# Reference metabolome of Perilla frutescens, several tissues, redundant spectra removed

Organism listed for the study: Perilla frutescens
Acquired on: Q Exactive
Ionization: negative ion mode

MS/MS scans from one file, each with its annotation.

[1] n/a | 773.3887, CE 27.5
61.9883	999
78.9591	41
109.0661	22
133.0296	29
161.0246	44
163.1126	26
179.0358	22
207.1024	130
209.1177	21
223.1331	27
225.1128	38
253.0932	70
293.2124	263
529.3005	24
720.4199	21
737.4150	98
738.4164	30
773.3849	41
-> Unknown.

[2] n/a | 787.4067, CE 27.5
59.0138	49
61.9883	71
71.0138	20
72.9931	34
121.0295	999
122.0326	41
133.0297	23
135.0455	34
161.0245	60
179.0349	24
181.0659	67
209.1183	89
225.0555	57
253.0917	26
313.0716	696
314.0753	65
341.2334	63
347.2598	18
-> No confident match or formula.

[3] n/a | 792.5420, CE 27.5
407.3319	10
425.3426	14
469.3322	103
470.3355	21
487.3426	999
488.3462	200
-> Not annotated.

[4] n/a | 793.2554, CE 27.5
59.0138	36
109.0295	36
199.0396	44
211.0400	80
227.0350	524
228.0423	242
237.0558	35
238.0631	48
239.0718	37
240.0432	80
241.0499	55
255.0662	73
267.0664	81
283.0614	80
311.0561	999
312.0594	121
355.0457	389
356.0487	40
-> No annotation.

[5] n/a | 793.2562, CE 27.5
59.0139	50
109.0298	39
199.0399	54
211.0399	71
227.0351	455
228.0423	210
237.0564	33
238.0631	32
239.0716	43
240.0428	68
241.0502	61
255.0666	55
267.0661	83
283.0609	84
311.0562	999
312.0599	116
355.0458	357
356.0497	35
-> No annotation.

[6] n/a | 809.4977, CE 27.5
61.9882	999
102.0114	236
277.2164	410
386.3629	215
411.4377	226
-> Unassigned.

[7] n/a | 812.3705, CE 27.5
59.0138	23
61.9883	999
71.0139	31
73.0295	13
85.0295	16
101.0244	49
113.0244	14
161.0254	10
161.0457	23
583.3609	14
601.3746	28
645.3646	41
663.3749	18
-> No confident match or formula.

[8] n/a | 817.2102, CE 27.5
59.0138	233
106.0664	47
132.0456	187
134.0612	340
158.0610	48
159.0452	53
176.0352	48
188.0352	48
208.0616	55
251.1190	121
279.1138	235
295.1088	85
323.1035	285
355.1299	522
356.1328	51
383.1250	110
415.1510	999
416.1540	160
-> No annotation.

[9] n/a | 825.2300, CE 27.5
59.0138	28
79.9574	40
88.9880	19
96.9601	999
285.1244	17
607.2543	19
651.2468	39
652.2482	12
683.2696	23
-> No annotation.

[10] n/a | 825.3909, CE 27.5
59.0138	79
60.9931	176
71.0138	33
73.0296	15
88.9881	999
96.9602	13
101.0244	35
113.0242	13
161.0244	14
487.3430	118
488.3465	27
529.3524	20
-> Not annotated.

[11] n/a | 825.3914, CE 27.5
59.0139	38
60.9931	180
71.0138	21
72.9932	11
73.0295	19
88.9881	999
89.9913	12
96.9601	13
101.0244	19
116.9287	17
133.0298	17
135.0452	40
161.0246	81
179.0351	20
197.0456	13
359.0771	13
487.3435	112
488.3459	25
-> Not annotated.

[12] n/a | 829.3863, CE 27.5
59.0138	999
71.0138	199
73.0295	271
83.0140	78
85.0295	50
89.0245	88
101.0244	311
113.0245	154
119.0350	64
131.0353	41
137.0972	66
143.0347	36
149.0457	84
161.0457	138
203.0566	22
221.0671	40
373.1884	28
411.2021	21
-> Likely formula C39H60O16 ([M+HCOO]-, ion C40H61O18-). Estimated probability 0.95.
Peak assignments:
- 221.0671 = C8H13O7-
- 161.0457 = C6H9O5-
- 149.0457 = C5H9O5-
- 137.0972 = C9H13O-
- 131.0353 = C5H7O4-
- 119.0350 = C4H7O4-
- 113.0245 = C5H5O3-
- 101.0244 = C4H5O3-
- 89.0245 = C3H5O3-
- 85.0295 = C4H5O2-
- 83.0140 = C4H3O2-
- 73.0295 = C3H5O2-
- 71.0138 = C3H3O2-
- 59.0138 = C2H3O2-

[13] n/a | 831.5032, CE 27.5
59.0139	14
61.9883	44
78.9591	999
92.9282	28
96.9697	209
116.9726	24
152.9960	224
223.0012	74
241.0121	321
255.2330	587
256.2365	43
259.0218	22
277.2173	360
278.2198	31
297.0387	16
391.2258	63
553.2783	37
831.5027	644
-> Level 3: PI 16:0_18:3 | C43H77O13P | [M-H]-. Double-bond positions are not determined.
Peak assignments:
- 831.5027 = C43H76O13P- precursor
- 391.2258 = C19H36O6P-
- 277.2173 = C18H29O2-
- 255.2330 = C16H31O2-
- 241.0121 = C6H10O8P-
- 223.0012 = C6H8O7P-
- 152.9960 = C3H6O5P-
- 96.9697 = H2O4P-
- 78.9591 = O3P-

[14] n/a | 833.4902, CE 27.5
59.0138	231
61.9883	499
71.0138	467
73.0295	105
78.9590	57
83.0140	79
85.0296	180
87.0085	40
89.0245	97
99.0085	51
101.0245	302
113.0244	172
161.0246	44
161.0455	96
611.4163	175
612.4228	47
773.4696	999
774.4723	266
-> Composition C42H73O16-; not identified further. Estimated probability 0.96.
Peak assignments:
- 773.4696 = C40H69O14-
- 611.4163 = C34H59O9-
- 161.0455 = C6H9O5-
- 161.0246 = C9H5O3-
- 113.0244 = C5H5O3-
- 101.0245 = C4H5O3-
- 99.0085 = C4H3O3-
- 89.0245 = C3H5O3-
- 87.0085 = C3H3O3-
- 85.0296 = C4H5O2-
- 83.0140 = C4H3O2-
- 73.0295 = C3H5O2-
- 71.0138 = C3H3O2-
- 59.0138 = C2H3O2-

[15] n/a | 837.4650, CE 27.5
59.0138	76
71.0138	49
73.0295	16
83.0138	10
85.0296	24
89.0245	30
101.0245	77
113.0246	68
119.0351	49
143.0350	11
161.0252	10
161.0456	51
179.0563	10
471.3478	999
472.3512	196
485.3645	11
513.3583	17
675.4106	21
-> Likely formula C44H70O15 ([M-H]-, ion C44H69O15-). Class: Prenol lipids. Estimated probability 0.96.
Peak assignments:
- 471.3478 = C30H47O4-
- 161.0456 = C6H9O5-
- 119.0351 = C4H7O4-
- 113.0246 = C5H5O3-
- 101.0245 = C4H5O3-
- 71.0138 = C3H3O2-
- 59.0138 = C2H3O2-

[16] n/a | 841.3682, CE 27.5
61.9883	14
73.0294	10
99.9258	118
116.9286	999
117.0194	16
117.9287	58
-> Unassigned.

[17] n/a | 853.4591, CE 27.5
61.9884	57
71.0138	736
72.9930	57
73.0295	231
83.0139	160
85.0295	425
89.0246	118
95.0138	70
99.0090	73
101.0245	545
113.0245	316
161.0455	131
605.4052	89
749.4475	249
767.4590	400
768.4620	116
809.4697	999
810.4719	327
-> Likely formula C44H70O16 ([M-H]-, ion C44H69O16-). Estimated probability 0.99.
Peak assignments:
- 809.4697 = C43H69O14-
- 767.4590 = C41H67O13-
- 161.0455 = C6H9O5-
- 113.0245 = C5H5O3-
- 101.0245 = C4H5O3-
- 99.0090 = C4H3O3-
- 95.0138 = C5H3O2-
- 89.0246 = C3H5O3-
- 85.0295 = C4H5O2-
- 83.0139 = C4H3O2-
- 73.0295 = C3H5O2-
- 72.9930 = C2HO3-
- 71.0138 = C3H3O2-

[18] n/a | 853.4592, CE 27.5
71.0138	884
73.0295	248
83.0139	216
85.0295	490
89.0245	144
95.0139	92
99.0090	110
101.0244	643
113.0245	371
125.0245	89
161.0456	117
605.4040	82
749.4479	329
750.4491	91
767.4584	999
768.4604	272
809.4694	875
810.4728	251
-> Likely formula C44H70O16 ([M-H]-, ion C44H69O16-). Estimated probability 0.99.
Peak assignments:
- 809.4694 = C43H69O14-
- 767.4584 = C41H67O13-
- 749.4479 = C41H65O12-
- 161.0456 = C6H9O5-
- 125.0245 = C6H5O3-
- 113.0245 = C5H5O3-
- 101.0244 = C4H5O3-
- 99.0090 = C4H3O3-
- 95.0139 = C5H3O2-
- 89.0245 = C3H5O3-
- 85.0295 = C4H5O2-
- 83.0139 = C4H3O2-
- 73.0295 = C3H5O2-
- 71.0138 = C3H3O2-

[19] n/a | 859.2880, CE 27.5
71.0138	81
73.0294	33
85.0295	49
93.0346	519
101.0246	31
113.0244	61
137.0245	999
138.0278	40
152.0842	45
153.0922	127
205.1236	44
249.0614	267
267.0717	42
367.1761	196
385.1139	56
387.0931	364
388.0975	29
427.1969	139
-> Composition C38H51O22-; not identified further. Estimated probability 0.93.
Peak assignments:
- 387.0931 = C16H19O11-
- 385.1139 = C17H21O10-
- 367.1761 = C19H27O7-
- 249.0614 = C9H13O8-
- 205.1236 = C13H17O2-
- 153.0922 = C9H13O2-
- 137.0245 = C7H5O3-
- 113.0244 = C5H5O3-
- 93.0346 = C6H5O-
- 85.0295 = C4H5O2-
- 71.0138 = C3H3O2-

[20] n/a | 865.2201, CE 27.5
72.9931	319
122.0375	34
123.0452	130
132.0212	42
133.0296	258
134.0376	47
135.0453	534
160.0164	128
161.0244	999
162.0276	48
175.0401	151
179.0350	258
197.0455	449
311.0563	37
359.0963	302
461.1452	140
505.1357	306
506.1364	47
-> Composition C42H41O20-; not identified further. Estimated probability 0.96.
Peak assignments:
- 505.1357 = C24H25O12-
- 461.1452 = C23H25O10-
- 197.0455 = C9H9O5-
- 179.0350 = C9H7O4-
- 175.0401 = C10H7O3-
- 161.0244 = C9H5O3-
- 135.0453 = C8H7O2-
- 133.0296 = C8H5O2-
- 123.0452 = C7H7O2-
- 72.9931 = C2HO3-

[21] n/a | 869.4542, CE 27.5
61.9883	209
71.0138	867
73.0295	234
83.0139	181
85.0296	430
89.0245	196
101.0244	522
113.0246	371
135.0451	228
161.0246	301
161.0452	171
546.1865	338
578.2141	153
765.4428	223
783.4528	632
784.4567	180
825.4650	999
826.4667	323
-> Composition C44H69O17-; not identified further. Estimated probability 1.00.
Peak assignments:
- 825.4650 = C43H69O15-
- 765.4428 = C41H65O13-
- 161.0452 = C6H9O5-
- 161.0246 = C9H5O3-
- 135.0451 = C8H7O2-
- 113.0246 = C5H5O3-
- 101.0244 = C4H5O3-
- 89.0245 = C3H5O3-
- 85.0296 = C4H5O2-
- 83.0139 = C4H3O2-
- 73.0295 = C3H5O2-
- 71.0138 = C3H3O2-

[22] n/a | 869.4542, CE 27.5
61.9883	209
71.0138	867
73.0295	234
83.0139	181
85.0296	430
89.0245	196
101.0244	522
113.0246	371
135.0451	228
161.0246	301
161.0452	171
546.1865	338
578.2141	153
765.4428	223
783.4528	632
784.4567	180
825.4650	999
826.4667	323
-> Composition C44H69O17-; not identified further. Estimated probability 1.00.
Peak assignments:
- 825.4650 = C43H69O15-
- 765.4428 = C41H65O13-
- 161.0452 = C6H9O5-
- 161.0246 = C9H5O3-
- 135.0451 = C8H7O2-
- 113.0246 = C5H5O3-
- 101.0244 = C4H5O3-
- 89.0245 = C3H5O3-
- 85.0296 = C4H5O2-
- 83.0139 = C4H3O2-
- 73.0295 = C3H5O2-
- 71.0138 = C3H3O2-

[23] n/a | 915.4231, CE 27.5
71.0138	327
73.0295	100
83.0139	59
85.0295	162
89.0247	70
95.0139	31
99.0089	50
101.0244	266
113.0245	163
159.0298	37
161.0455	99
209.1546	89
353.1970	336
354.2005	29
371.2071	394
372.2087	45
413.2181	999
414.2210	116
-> Composition C44H67O20-; not identified further. Estimated probability 0.92.
Peak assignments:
- 413.2181 = C21H33O8-
- 353.1970 = C19H29O6-
- 209.1546 = C13H21O2-
- 161.0455 = C6H9O5-
- 113.0245 = C5H5O3-
- 101.0244 = C4H5O3-
- 99.0089 = C4H3O3-
- 89.0247 = C3H5O3-
- 85.0295 = C4H5O2-
- 83.0139 = C4H3O2-
- 73.0295 = C3H5O2-
- 71.0138 = C3H3O2-

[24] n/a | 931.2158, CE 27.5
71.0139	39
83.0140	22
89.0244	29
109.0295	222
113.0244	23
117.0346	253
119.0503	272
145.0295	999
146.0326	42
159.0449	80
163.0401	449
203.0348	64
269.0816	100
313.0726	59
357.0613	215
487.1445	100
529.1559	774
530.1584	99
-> Composition C42H43O24-; not identified further. Estimated probability 0.90.
Peak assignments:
- 529.1559 = C23H29O14-
- 313.0726 = C17H13O6-
- 269.0816 = C16H13O4-
- 203.0348 = C11H7O4-
- 163.0401 = C9H7O3-
- 159.0449 = C10H7O2-
- 145.0295 = C9H5O2-
- 119.0503 = C8H7O-
- 117.0346 = C8H5O-
- 109.0295 = C6H5O2-

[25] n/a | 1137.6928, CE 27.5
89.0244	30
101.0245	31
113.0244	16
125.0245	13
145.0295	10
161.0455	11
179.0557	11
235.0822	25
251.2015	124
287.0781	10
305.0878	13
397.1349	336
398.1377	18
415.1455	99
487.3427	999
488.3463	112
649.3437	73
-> No confident match or formula.

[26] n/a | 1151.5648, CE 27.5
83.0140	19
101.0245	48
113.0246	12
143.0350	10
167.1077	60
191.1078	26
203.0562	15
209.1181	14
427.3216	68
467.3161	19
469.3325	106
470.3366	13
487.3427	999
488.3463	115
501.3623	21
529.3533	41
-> Unknown.

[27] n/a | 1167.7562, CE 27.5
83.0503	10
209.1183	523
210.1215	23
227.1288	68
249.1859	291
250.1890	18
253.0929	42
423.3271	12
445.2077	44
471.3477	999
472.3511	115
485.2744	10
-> No confident match or formula.

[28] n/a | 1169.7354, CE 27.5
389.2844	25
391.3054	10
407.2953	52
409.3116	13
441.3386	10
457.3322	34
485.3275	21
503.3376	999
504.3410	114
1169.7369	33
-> Unknown.
